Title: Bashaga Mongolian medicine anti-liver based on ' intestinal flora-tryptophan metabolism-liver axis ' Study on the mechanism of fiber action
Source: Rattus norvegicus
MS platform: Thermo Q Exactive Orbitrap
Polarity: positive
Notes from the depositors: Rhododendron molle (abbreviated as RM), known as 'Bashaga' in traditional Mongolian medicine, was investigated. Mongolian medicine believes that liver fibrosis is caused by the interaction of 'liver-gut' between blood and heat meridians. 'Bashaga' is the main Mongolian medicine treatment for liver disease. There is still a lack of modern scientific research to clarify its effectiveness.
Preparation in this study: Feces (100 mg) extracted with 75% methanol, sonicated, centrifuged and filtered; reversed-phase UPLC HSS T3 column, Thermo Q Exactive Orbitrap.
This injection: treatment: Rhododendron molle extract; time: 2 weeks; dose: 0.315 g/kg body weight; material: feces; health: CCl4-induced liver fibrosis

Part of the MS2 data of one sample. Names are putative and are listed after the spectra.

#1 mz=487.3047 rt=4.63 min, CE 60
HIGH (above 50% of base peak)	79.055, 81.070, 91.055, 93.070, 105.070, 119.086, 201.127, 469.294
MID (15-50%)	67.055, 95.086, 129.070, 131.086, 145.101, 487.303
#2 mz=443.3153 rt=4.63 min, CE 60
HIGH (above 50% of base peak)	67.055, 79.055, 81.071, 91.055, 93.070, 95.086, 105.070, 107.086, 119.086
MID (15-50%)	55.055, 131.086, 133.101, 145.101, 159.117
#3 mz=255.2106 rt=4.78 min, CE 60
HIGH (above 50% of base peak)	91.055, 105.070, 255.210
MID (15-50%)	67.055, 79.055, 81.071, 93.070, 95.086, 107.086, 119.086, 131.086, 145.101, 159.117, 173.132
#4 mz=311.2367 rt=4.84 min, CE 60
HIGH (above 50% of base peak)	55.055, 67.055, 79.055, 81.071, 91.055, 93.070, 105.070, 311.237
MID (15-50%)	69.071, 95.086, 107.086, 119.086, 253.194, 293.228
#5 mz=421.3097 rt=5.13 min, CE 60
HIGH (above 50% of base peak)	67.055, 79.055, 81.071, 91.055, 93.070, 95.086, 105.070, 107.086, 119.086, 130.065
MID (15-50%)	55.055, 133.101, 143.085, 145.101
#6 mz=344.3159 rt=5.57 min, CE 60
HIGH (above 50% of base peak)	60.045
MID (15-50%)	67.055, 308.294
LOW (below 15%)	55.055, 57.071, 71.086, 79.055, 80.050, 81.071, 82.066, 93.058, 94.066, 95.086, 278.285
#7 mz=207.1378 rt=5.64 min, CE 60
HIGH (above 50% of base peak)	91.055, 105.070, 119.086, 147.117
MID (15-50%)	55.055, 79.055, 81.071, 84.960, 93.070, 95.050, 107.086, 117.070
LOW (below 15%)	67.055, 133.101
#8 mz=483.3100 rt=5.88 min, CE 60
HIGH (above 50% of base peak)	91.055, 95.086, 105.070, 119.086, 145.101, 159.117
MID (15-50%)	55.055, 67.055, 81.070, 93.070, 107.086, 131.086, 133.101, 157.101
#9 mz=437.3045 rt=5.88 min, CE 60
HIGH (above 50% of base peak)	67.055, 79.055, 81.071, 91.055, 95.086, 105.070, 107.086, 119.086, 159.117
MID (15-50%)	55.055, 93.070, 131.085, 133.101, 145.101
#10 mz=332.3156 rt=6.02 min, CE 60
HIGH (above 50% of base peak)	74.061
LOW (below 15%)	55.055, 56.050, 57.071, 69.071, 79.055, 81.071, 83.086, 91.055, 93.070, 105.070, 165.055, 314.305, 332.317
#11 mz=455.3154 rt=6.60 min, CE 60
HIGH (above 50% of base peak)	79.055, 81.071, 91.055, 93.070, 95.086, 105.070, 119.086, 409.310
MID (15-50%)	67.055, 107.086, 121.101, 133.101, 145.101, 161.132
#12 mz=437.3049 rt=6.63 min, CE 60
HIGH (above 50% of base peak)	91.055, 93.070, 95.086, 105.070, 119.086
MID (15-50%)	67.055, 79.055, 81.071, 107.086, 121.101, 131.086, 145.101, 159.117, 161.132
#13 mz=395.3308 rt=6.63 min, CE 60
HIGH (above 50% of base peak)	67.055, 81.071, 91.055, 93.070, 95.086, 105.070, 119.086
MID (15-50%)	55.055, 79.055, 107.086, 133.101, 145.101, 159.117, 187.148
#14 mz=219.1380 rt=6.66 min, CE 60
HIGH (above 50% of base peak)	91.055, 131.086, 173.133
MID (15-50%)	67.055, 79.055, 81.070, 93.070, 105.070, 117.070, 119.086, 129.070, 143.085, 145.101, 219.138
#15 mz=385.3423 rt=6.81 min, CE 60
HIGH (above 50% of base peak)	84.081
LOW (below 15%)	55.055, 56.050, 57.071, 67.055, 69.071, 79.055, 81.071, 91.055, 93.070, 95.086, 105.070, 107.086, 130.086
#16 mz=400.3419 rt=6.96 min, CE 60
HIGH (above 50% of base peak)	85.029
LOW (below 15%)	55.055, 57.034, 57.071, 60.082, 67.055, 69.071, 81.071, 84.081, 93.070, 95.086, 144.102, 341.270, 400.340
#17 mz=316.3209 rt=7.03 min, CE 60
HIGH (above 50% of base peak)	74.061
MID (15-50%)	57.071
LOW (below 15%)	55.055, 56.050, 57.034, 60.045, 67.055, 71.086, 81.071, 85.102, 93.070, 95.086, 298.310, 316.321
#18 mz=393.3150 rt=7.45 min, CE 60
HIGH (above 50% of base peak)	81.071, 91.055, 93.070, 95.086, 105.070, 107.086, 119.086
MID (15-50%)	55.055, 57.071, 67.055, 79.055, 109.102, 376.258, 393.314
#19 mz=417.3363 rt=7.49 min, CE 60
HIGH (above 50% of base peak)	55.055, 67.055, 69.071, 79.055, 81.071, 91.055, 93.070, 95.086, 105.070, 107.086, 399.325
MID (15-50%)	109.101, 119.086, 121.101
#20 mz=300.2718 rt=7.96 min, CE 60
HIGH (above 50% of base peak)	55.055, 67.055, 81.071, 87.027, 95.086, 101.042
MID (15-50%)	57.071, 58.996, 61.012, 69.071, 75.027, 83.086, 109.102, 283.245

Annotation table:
1 (487.3047): The ion is C29H43O6+. (p = 0.98).
Peak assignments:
- 67.055 = C5H7+
- 79.055 = C6H7+
- 81.070 = C6H9+
- 91.055 = C7H7+
- 93.070 = C7H9+
- 95.086 = C7H11+
- 105.070 = C8H9+
- 119.086 = C9H11+
- 129.070 = C10H9+
- 131.086 = C10H11+
- 145.101 = C11H13+
- 201.127 = C14H17O+
- 487.303 = precursor
2 (443.3153): The ion is C28H43O4+. (p = 0.99).
Peak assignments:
- 55.055 = C4H7+
- 67.055 = C5H7+
- 79.055 = C6H7+
- 81.071 = C6H9+
- 91.055 = C7H7+
- 93.070 = C7H9+
- 95.086 = C7H11+
- 105.070 = C8H9+
- 107.086 = C8H11+
- 119.086 = C9H11+
- 131.086 = C10H11+
- 133.101 = C10H13+
- 145.101 = C11H13+
- 159.117 = C12H15+
3 (255.2106): The ion is C19H27+. (p = 1.00).
Peak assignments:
- 67.055 = C5H7+
- 79.055 = C6H7+
- 81.071 = C6H9+
- 91.055 = C7H7+
- 93.070 = C7H9+
- 95.086 = C7H11+
- 105.070 = C8H9+
- 107.086 = C8H11+
- 119.086 = C9H11+
- 131.086 = C10H11+
- 145.101 = C11H13+
- 159.117 = C12H15+ (C7H12 lost)
- 255.210 = precursor
4 (311.2367): The ion is C22H31O+.
Peak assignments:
- 55.055 = C4H7+
- 67.055 = C5H7+
- 69.071 = C5H9+
- 79.055 = C6H7+
- 81.071 = C6H9+
- 91.055 = C7H7+
- 93.070 = C7H9+
- 95.086 = C7H11+
- 105.070 = C8H9+
- 107.086 = C8H11+
- 119.086 = C9H11+
- 293.228 = C22H29+ (H2O lost)
- 311.237 = precursor
5 (421.3097): Ion formula probably C29H41O2+.
Peak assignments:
- 55.055 = C4H7+
- 67.055 = C5H7+
- 79.055 = C6H7+
- 81.071 = C6H9+
- 91.055 = C7H7+
- 93.070 = C7H9+
- 95.086 = C7H11+
- 105.070 = C8H9+
- 107.086 = C8H11+
- 119.086 = C9H11+
- 133.101 = C10H13+
- 143.085 = C11H11+
- 145.101 = C11H13+
6 (344.3159): C20H42NO3+; most likely C20H41NO3 as [M+H]+. No structure assigned.
Peak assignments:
- 55.055 = C4H7+
- 57.071 = C4H9+
- 60.045 = C2H6NO+
- 67.055 = C5H7+
- 79.055 = C6H7+
- 80.050 = C5H6N+
- 81.071 = C6H9+
- 82.066 = C5H8N+
- 278.285 = C19H36N+ (CH6O3 lost)
7 (207.1378): The ion is C13H19O2+. (p = 1.00).
Peak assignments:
- 55.055 = C4H7+
- 67.055 = C5H7+
- 79.055 = C6H7+
- 81.071 = C6H9+
- 91.055 = C7H7+
- 93.070 = C7H9+
- 95.050 = C6H7O+
- 105.070 = C8H9+
- 107.086 = C8H11+
- 117.070 = C9H9+ (C4H10O2 lost)
- 119.086 = C9H11+ (C4H8O2 lost)
- 133.101 = C10H13+ (C3H6O2 lost)
- 147.117 = C11H15+ (C2H4O2 lost)
8 (483.3100): The ion is C30H43O5+. (p = 0.99).
Peak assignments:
- 55.055 = C4H7+
- 67.055 = C5H7+
- 81.070 = C6H9+
- 91.055 = C7H7+
- 93.070 = C7H9+
- 95.086 = C7H11+
- 105.070 = C8H9+
- 107.086 = C8H11+
- 119.086 = C9H11+
- 131.086 = C10H11+
- 133.101 = C10H13+
- 145.101 = C11H13+
- 157.101 = C12H13+
- 159.117 = C12H15+
9 (437.3045): The ion is C29H41O3+. (p = 0.99).
Peak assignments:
- 55.055 = C4H7+
- 67.055 = C5H7+
- 79.055 = C6H7+
- 81.071 = C6H9+
- 91.055 = C7H7+
- 93.070 = C7H9+
- 95.086 = C7H11+
- 105.070 = C8H9+
- 107.086 = C8H11+
- 119.086 = C9H11+
- 131.085 = C10H11+
- 133.101 = C10H13+
- 145.101 = C11H13+
- 159.117 = C12H15+
10 (332.3156): C19H42NO3+; most likely C19H41NO3 as [M+H]+. No structure assigned. (p = 0.95).
Peak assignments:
- 55.055 = C4H7+
- 56.050 = C3H6N+
- 74.061 = C3H8NO+
- 91.055 = C7H7+
- 332.317 = precursor
11 (455.3154): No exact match. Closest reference: Bufalin, CC12CCC(O)CC1CCC1C2CCC2(C)C(c3ccc(=O)oc3)CCC12O ([M+H]+ 387.2530), shifted by +68.0626 (+C5H8). Ion C29H43O4+, neutral C29H42O4. The formula is firmer than the structure.
Peak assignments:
- 67.055 = C5H7+
- 79.055 = C6H7+
- 81.071 = C6H9+
- 91.055 = C7H7+
- 93.070 = C7H9+
- 95.086 = C7H11+
- 105.070 = C8H9+
- 107.086 = C8H11+
- 119.086 = C9H11+
- 121.101 = C9H13+
- 133.101 = C10H13+
- 145.101 = C11H13+
- 161.132 = C12H17+
12 (437.3049): Level 3: related to the [M+H-H2O]+ ion of enoxolone, CC1(C(=O)O)CCC2(C)CCC3(C)C(=CC(=O)C4C5(C)CCC(O)C(C)(C)C5CCC43C)C2C1, with -CH4 (-16.0313 Da). Ion formula C29H41O3+. The link is tentative.
Peak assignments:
- 67.055 = C5H7+
- 79.055 = C6H7+
- 81.071 = C6H9+
- 91.055 = C7H7+
- 93.070 = C7H9+
- 95.086 = C7H11+
- 105.070 = C8H9+
- 107.086 = C8H11+
- 119.086 = C9H11+
- 121.101 = C9H13+
- 131.086 = C10H11+
- 145.101 = C11H13+
- 159.117 = C12H15+
- 161.132 = C12H17+
13 (395.3308): The ion is C28H43O+. (p = 0.99).
Peak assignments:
- 55.055 = C4H7+
- 67.055 = C5H7+
- 79.055 = C6H7+
- 81.071 = C6H9+
- 91.055 = C7H7+
- 93.070 = C7H9+
- 95.086 = C7H11+
- 105.070 = C8H9+
- 107.086 = C8H11+
- 119.086 = C9H11+
- 133.101 = C10H13+
- 145.101 = C11H13+
- 159.117 = C12H15+
- 187.148 = C14H19+
14 (219.1380): The ion is C14H19O2+. (p = 1.00).
Peak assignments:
- 67.055 = C5H7+
- 79.055 = C6H7+
- 81.070 = C6H9+
- 91.055 = C7H7+
- 93.070 = C7H9+
- 105.070 = C8H9+
- 117.070 = C9H9+
- 119.086 = C9H11+
- 129.070 = C10H9+ (C4H10O2 lost)
- 131.086 = C10H11+ (C4H8O2 lost)
- 143.085 = C11H11+ (C3H8O2 lost)
- 145.101 = C11H13+ (C3H6O2 lost)
- 173.133 = C13H17+ (CH2O2 lost)
- 219.138 = precursor
15 (385.3423): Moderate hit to Lys-C16:0, C(CCCN)C(NC(=O)CCCCCCCCCCCCCCC)C(=O)O; C22H44N2O3 as [M+H]+. The formula is firmer than the structure. Chain, branch and double-bond positions are not determined. (Carboxylic acids and derivatives).
Peak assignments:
- 56.050 = C3H6N+
- 57.071 = C4H9+
- 67.055 = C5H7+
- 81.071 = C6H9+
- 84.081 = C5H10N+
- 95.086 = C7H11+
- 130.086 = C6H12NO2+
16 (400.3419): The ion is C23H46NO4+. Likely class: Fatty Acyls. (p = 1.00).
Peak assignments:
- 57.034 = C3H5O+
- 60.082 = C3H10N+
- 85.029 = C4H5O2+
- 400.340 = precursor
17 (316.3209): C19H42NO2+; most likely C19H41NO2 as [M+H]+. No structure assigned. (p = 0.96).
Peak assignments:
- 56.050 = C3H6N+
- 57.071 = C4H9+
- 60.045 = C2H6NO+
- 71.086 = C5H11+
- 74.061 = C3H8NO+
- 316.321 = precursor
18 (393.3150): Ion formula probably C28H41O+.
Peak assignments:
- 55.055 = C4H7+
- 57.071 = C4H9+
- 67.055 = C5H7+
- 79.055 = C6H7+
- 81.071 = C6H9+
- 91.055 = C7H7+
- 93.070 = C7H9+
- 95.086 = C7H11+
- 105.070 = C8H9+
- 107.086 = C8H11+
- 109.102 = C8H13+
- 119.086 = C9H11+
- 393.314 = precursor
19 (417.3363): The ion is C27H45O3+. (p = 1.00).
Peak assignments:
- 55.055 = C4H7+
- 67.055 = C5H7+
- 69.071 = C5H9+
- 79.055 = C6H7+
- 81.071 = C6H9+
- 91.055 = C7H7+
- 93.070 = C7H9+
- 95.086 = C7H11+
- 105.070 = C8H9+
- 107.086 = C8H11+
- 109.101 = C8H13+
- 119.086 = C9H11+
- 121.101 = C9H13+
20 (300.2718): C18H38NS+; most likely C18H37NS as [M+H]+. No structure assigned. (p = 0.90).
Peak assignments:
- 55.055 = C4H7+
- 57.071 = C4H9+
- 58.996 = C2H3S+
- 61.012 = C2H5S+
- 67.055 = C5H7+
- 69.071 = C5H9+
- 75.027 = C3H7S+
- 81.071 = C6H9+
- 83.086 = C6H11+
- 87.027 = C4H7S+
- 95.086 = C7H11+
- 101.042 = C5H9S+
- 109.102 = C8H13+
